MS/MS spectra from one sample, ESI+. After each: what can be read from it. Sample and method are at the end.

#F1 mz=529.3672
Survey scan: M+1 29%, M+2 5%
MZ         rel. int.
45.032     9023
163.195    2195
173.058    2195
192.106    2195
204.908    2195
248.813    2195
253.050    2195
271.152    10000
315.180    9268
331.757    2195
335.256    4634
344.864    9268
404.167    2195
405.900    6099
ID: No annotation. RT 29.3 min. Energy setting: 20.

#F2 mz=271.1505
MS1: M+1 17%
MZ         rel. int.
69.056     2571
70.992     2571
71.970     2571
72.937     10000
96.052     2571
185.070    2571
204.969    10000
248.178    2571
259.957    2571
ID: Unknown. RT 28.8 min. Energy setting: 20.

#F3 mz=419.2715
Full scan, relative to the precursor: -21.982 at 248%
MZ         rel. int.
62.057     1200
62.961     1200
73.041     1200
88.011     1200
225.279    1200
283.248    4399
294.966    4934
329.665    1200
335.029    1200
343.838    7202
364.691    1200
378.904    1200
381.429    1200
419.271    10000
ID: Unknown. RT 29.3 min. Energy setting: 20.

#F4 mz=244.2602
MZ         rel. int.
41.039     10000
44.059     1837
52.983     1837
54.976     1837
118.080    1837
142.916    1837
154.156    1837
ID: No confident match or formula. RT 28.9 min. Energy setting: 20.

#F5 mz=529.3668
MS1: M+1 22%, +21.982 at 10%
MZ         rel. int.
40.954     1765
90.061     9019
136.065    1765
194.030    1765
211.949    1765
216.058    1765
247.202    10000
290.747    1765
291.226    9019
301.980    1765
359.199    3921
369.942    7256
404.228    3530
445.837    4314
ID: Not annotated. RT 29.6 min. Energy setting: 20.

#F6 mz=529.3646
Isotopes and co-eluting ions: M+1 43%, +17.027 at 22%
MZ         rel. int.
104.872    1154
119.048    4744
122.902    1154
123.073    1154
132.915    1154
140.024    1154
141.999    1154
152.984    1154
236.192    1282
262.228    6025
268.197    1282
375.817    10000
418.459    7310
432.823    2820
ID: Not annotated. RT 29.5 min. Energy setting: 20.

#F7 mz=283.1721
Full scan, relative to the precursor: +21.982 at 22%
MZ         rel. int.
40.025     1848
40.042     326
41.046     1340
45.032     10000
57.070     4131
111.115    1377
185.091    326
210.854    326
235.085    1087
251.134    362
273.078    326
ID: Likely formula C12H26O7 ([M+H]+, ion C12H27O7+). RT 29.9 min. Energy setting: 20.
Candidates for C12H26O7 [M+H]+, with the chance of each: 0.28 Hexaethylene glycol, OCCOCCOCCOCCOCCOCCO | 0.72 something else
Peaks: 45.032 C2H5O+ | 57.070 C4H9+ | 111.115 C8H15+

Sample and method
Sample origin: Homo sapiens
Mass spectrometer: Bruker TIMS tof MS
Preparation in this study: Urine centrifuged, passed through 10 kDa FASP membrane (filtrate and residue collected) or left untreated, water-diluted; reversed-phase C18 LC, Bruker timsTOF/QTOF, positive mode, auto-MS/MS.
Extract: untreated raw urine
Material: urine
Run details: sample source: Urine; chromatography: Reversed phase; Bruker Intensity Solo 1.8 C18-2 (2.1 × 100 mm 1.8 μm 90 Å); factor: Metabolite peak Area
Project: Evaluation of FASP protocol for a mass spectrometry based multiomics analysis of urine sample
